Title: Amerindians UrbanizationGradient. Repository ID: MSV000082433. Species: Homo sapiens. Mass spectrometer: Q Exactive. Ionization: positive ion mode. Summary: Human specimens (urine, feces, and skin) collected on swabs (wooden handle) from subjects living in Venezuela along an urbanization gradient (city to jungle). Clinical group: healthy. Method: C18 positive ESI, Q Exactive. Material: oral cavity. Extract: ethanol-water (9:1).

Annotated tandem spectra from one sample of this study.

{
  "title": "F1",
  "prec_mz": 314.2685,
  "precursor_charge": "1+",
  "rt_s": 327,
  "peak_list": [[57.070,28,"C4H9+"],[69.070,25,"C5H9+"],[71.086,28,"C5H11+"],[81.070,29,"C6H9+"],[83.086,26,"C6H11+"],[85.101,21,"C6H13+"],[95.086,44,"C7H11+"],[97.101,19,"C7H13+"],[155.143,25,"C10H19O+ (C8H17NO2 lost)"],[169.159,25,"C11H21O+ (C7H15NO2 lost)"],[261.221,23,"C18H29O+ (2 H2O + NH3 lost)"],[272.259,41,"C16H34NO2+ (C2H2O lost)"],[279.232,100,"C18H31O2+ (H2O + NH3 lost)"],[297.242,35,"C18H33O3+ (NH3 lost)"]]
}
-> The ion is C18H36NO3+. Confidence 1.00.

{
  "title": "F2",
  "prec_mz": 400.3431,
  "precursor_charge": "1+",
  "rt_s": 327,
  "peak_list": [[57.070,3],[60.081,11,"C3H10N+"],[71.086,3],[81.070,5,"C6H9+"],[83.086,4],[85.029,100,"C4H5O2+"],[95.086,7,"C7H11+"],[97.101,3],[109.101,4,"C8H13+"],[123.117,2],[135.117,3],[144.102,3],[341.269,5,"C20H37O4+ (C3H9N lost)"],[400.343,35,"C23H46NO4+ precursor"]]
}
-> Level 3: CAR 16:0 | C23H45NO4 | [M+H]+.

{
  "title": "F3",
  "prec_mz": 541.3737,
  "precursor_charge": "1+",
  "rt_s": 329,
  "peak_list": [[81.070,45,"C6H9+"],[83.086,26,"C6H11+"],[95.086,43,"C7H11+"],[97.101,39,"C7H13+"],[107.086,30,"C8H11+"],[109.101,35,"C8H13+"],[121.101,30],[125.096,48],[135.117,28],[189.113,35,"C9H17O4+"],[227.128,100,"C12H19O4+"],[245.138,37,"C12H21O5+"],[279.232,26,"C18H31O2+"],[523.365,30,"C30H51O7+ (H2O lost)"]]
}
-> Best ion formula, uncertain: C30H53O8+. Confidence 0.56.

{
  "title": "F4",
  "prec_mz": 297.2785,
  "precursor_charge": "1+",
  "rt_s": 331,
  "peak_list": [[57.070,86,"C4H9+"],[67.055,41,"C5H7+"],[69.070,70,"C5H9+"],[71.086,64,"C5H11+"],[81.070,74,"C6H9+"],[83.086,64,"C6H11+"],[85.101,41,"C6H13+"],[95.086,100,"C7H11+"],[97.101,52,"C7H13+"],[107.086,42,"C8H11+ (C11H26O2 lost)"],[109.101,64,"C8H13+ (C11H24O2 lost)"],[121.101,54],[135.117,47],[279.232,49]]
}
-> The ion is C19H37O2+. Confidence 1.00.

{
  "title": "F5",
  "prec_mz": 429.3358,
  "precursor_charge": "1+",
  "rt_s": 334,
  "peak_list": [[57.070,9,"C4H9+"],[69.070,11,"C5H9+"],[71.086,9,"C5H11+"],[81.070,17,"C6H9+"],[83.086,10,"C6H11+"],[93.070,9,"C7H9+"],[95.086,21,"C7H11+"],[97.101,10,"C7H13+"],[107.086,12,"C8H11+"],[109.101,16,"C8H13+"],[121.101,11],[133.101,9],[289.216,15,"C19H29O2+ (C9H16O lost)"],[429.337,100,"C28H45O3+ precursor"]]
}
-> The ion is C28H45O3+. Confidence 1.00.
Possible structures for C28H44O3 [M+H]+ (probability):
  Ergosterol peroxide, CC(C)C(C)C=CC(C)C1CCC2C1(C)CCC1C23C=CC2(CC(O)CCC12C)OO3, p=33%
  other, p=67%

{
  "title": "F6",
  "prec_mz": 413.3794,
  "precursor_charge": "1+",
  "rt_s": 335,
  "peak_list": [[69.070,41,"C5H9+"],[71.086,36,"C5H11+"],[81.070,57,"C6H9+"],[83.086,35,"C6H11+"],[95.086,71,"C7H11+"],[105.070,40,"C8H9+"],[109.101,47,"C8H13+"],[133.101,35],[147.117,33,"C11H15+"],[159.117,68,"C12H15+"],[161.133,33,"C12H17+"],[173.133,32,"C13H17+"],[395.368,100,"C29H47+ (H2O lost)"],[413.378,65,"C29H49O+ precursor"]]
}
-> The ion is C29H49O+. Likely class: Steroids and steroid derivatives. Confidence 0.99.
Possible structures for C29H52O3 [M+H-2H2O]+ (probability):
  CCC(CCC(C)C1CCC2C3CC(O)C4(O)CC(O)CCC4(C)C3CCC12C)C(C)C, p=6%
  CCC(CCC(C)C1CCC2C3C(O)CC4(O)CC(O)CCC4(C)C3CCC12C)C(C)C, p=4%
  other, p=90%

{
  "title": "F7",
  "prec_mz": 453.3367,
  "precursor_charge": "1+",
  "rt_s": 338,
  "peak_list": [[69.070,16,"C5H9+"],[81.070,23,"C6H9+"],[83.086,11,"C6H11+"],[95.086,25,"C7H11+"],[97.065,14,"C6H9O+"],[109.101,16,"C8H13+"],[121.101,14],[125.060,15,"C7H9O2+"],[163.112,12,"C11H15O+"],[205.159,43,"C14H21O+"],[229.159,29,"C16H21O+"],[233.154,30,"C15H21O2+"],[435.326,17,"C30H43O2+ (H2O lost)"],[453.337,100,"C30H45O3+ precursor"]]
}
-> The ion is C30H45O3+. Confidence 0.92.

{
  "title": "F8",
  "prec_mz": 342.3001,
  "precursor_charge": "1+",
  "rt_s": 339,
  "peak_list": [[57.070,32,"C4H9+"],[69.070,29,"C5H9+"],[71.086,30,"C5H11+"],[81.070,34,"C6H9+"],[83.086,33,"C6H11+"],[93.070,18,"C7H9+"],[95.086,49,"C7H11+"],[97.101,37,"C7H13+"],[109.101,29,"C8H13+"],[121.101,19],[197.190,30,"C13H25O+ (C7H15NO2 lost)"],[289.252,18,"C20H33O+ (2 H2O + NH3 lost)"],[307.263,100,"C20H35O2+ (H2O + NH3 lost)"],[325.275,38,"C20H37O3+ (NH3 lost)"]]
}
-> The ion is C20H40NO3+. Confidence 1.00.

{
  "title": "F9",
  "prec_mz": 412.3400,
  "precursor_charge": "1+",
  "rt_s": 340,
  "peak_list": [[57.070,68,"C4H9+"],[69.070,32,"C5H9+"],[71.086,53,"C5H11+"],[81.070,58,"C6H9+"],[85.101,41,"C6H13+"],[89.060,37],[93.070,32,"C7H9+"],[95.086,64,"C7H11+"],[109.101,41,"C8H13+"],[121.065,80,"C8H9O+"],[121.101,36],[165.091,59,"C10H13O2+"],[227.128,100,"C12H19O4+ (C12H27N lost)"],[377.304,31,"C24H41O3+ (H2O + NH3 lost)"]]
}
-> Likely formula C24H42O4 ([M+NH4]+, ion C24H46NO4+). Confidence 0.99.

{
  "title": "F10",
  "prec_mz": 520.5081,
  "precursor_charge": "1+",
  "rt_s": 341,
  "peak_list": [[56.050,1],[67.055,2],[81.070,3],[82.065,5,"C5H8N+"],[93.070,2],[95.086,3],[109.101,2],[121.101,2],[252.269,10,"C17H34N+"],[256.263,2],[264.269,100,"C18H34N+"],[265.272,6],[282.279,11,"C18H36NO+"],[520.510,3,"C34H66NO2+ precursor"]]
}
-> Head-group and chain ions give ceramide: Cer 18:1;O2/16:0, C34H67NO3, [M+H-H2O]+.

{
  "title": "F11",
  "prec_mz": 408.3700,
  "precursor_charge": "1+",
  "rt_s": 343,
  "peak_list": [[57.070,26,"C4H9+"],[69.070,8,"C5H9+"],[71.086,26,"C5H11+"],[81.070,13,"C6H9+"],[83.086,8,"C6H11+"],[85.101,20,"C6H13+"],[89.060,100],[95.086,15,"C7H11+"],[97.101,8,"C7H13+"],[109.101,11,"C8H13+"],[133.086,38],[195.123,38,"C8H19O5+"],[373.309,8],[391.348,16]]
}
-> Likely formula C22H46O5 ([M+NH4]+, ion C22H50NO5+). Confidence 0.92.
Possible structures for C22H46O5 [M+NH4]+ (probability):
  2-[2-[2-(2-tetradecoxyethoxy)ethoxy]ethoxy]ethanol, CCCCCCCCCCCCCCOCCOCCOCCOCCO, p=44%
  other, p=56%

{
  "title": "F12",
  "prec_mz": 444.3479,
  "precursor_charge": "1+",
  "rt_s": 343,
  "peak_list": [[57.070,23,"C4H9+"],[69.070,26,"C5H9+"],[81.070,45,"C6H9+"],[83.086,25,"C6H11+"],[95.086,53,"C7H11+"],[97.101,25,"C7H13+"],[107.086,26,"C8H11+"],[109.101,40,"C8H13+"],[121.101,29],[123.117,25,"C9H15+"],[135.117,24],[263.237,26,"C18H31O+ (C10H15NO2 lost)"],[381.316,34,"C27H41O+ (CH5NO2 lost)"],[427.320,100,"C28H43O3+ (NH3 lost)"]]
}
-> Best ion formula, uncertain: C28H46NO3+. Another ion of the same compound would help confirm this. Confidence 0.82.

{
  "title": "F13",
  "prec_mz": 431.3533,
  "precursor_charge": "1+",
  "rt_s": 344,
  "peak_list": [[57.070,17,"C4H9+"],[69.070,16,"C5H9+"],[71.086,19,"C5H11+"],[81.070,34,"C6H9+"],[85.101,14,"C6H13+"],[95.086,28,"C7H11+"],[97.101,12,"C7H13+"],[107.086,12,"C8H11+"],[109.101,18,"C8H13+"],[123.117,12,"C9H15+"],[133.101,18],[161.133,12,"C12H17+"],[333.279,100,"C22H37O2+ (C6H10O lost)"],[413.342,50,"C28H45O2+ (H2O lost)"]]
}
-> Best ion formula, uncertain: C28H47O3+. Confidence 0.81.

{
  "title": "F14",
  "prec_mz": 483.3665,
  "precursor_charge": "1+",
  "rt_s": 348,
  "peak_list": [[57.070,39,"C4H9+"],[67.055,19,"C5H7+"],[69.070,19,"C5H9+"],[71.086,32,"C5H11+"],[81.070,39,"C6H9+"],[83.086,38,"C6H11+"],[85.101,23,"C6H13+"],[95.086,39,"C7H11+"],[97.101,70,"C7H13+"],[109.101,25,"C8H13+"],[125.096,70],[189.112,51,"C9H17O4+"],[227.128,24,"C12H19O4+"],[483.368,100,"C28H51O6+ precursor"]]
}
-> The ion is C28H51O6+. May be an in-source fragment. Confidence 0.91.

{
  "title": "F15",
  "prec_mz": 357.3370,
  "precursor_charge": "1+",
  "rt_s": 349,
  "peak_list": [[57.070,100,"C4H9+"],[69.070,59,"C5H9+"],[71.086,87,"C5H11+"],[81.070,55,"C6H9+"],[83.086,68,"C6H11+"],[85.101,62,"C6H13+"],[95.086,61,"C7H11+"],[97.101,67,"C7H13+"],[109.101,39,"C8H13+"],[121.101,45],[135.117,55],[139.112,33,"C9H15O+"],[149.133,48,"C11H17+"],[303.304,38,"C22H39+ (3 H2O lost)"]]
}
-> Level 3: related to the [M+H]+ ion of 16-hydroxypalmitic acid, O=C(O)CCCCCCCCCCCCCCCO, with +C6H12 (+84.0939 Da). (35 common, 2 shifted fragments) Ion C22H45O3+, neutral C22H44O3. Reads as C6H12 more (longer chain).

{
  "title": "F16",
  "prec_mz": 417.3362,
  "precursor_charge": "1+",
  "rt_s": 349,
  "peak_list": [[59.050,7,"C3H7O+"],[81.070,4,"C6H9+"],[95.086,9,"C7H11+"],[109.101,6,"C8H13+"],[121.101,7],[135.081,6,"C9H11O+"],[135.117,4],[273.221,9,"C19H29O+ (C8H16O2 lost)"],[323.273,6,"C24H35+ (C3H10O3 lost)"],[341.284,100,"C24H37O+ (C3H8O2 lost)"],[342.288,10],[381.316,36,"C27H41O+ (2 H2O lost)"],[399.326,11,"C27H43O2+ (H2O lost)"],[417.337,6,"C27H45O3+ precursor"]]
}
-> The ion is C27H45O3+. Confidence 1.00.

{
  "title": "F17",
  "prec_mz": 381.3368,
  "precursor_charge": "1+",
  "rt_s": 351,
  "peak_list": [[57.070,33,"C4H9+"],[67.055,28,"C5H7+"],[69.070,32,"C5H9+"],[71.086,27,"C5H11+"],[81.070,57,"C6H9+"],[83.086,35,"C6H11+"],[95.086,67,"C7H11+"],[97.065,34,"C6H9O+"],[97.101,43,"C7H13+"],[109.101,43,"C8H13+"],[121.101,42],[135.117,34],[345.316,24,"C24H41O+ (2 H2O lost)"],[363.326,100,"C24H43O2+ (H2O lost)"]]
}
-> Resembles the [M+H]+ spectrum of FA 18:2;O (m/z 297.2424); the precursor differs by +C6H12. 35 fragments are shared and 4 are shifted. Likely C24H44O3, observed as [M+H]+. Likely change: C6H12 more (longer chain). The link is tentative.

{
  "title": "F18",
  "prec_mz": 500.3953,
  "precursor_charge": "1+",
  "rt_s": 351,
  "peak_list": [[81.070,59,"C6H9+"],[95.086,11,"C7H11+"],[99.044,9,"C5H7O2+"],[101.060,23,"C5H9O2+"],[109.101,9,"C8H13+"],[121.101,9],[129.055,14,"C6H9O3+"],[149.096,21,"C10H13O+"],[163.112,18,"C11H15O+"],[167.107,47,"C10H15O2+"],[191.107,32,"C12H15O2+"],[209.118,100,"C12H17O3+"],[227.128,18,"C12H19O4+"],[465.358,19,"C28H49O5+ (H2O + NH3 lost)"]]
}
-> The ion is C28H54NO6+. Confidence 1.00.

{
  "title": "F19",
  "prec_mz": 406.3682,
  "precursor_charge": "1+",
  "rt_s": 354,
  "peak_list": [[69.070,21,"C5H9+"],[81.070,35,"C6H9+"],[95.086,40,"C7H11+"],[107.086,32,"C8H11+"],[109.101,26,"C8H13+"],[121.101,28],[123.117,21,"C9H15+"],[133.101,20],[135.117,30],[237.222,30,"C16H29O+ (C10H19NO lost)"],[269.226,22],[353.321,28,"C26H41+ (2 H2O + NH3 lost)"],[371.331,100,"C26H43O+ (H2O + NH3 lost)"],[389.342,20,"C26H45O2+ (NH3 lost)"]]
}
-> Likely formula C26H44O2 ([M+NH4]+, ion C26H48NO2+). Confidence 0.94.

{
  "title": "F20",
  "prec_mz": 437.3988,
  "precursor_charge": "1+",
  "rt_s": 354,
  "peak_list": [[57.070,40,"C4H9+"],[67.055,37,"C5H7+"],[69.070,31,"C5H9+"],[71.086,28,"C5H11+"],[81.070,80,"C6H9+"],[83.086,41,"C6H11+"],[95.086,100,"C7H11+"],[97.101,36,"C7H13+"],[109.101,70,"C8H13+"],[121.101,32],[123.117,37,"C9H15+"],[135.117,26],[401.380,26,"C28H49O+ (2 H2O lost)"],[419.391,74,"C28H51O2+ (H2O lost)"]]
}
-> The ion is C28H53O3+. Likely class: Fatty Acyls. Confidence 0.97.
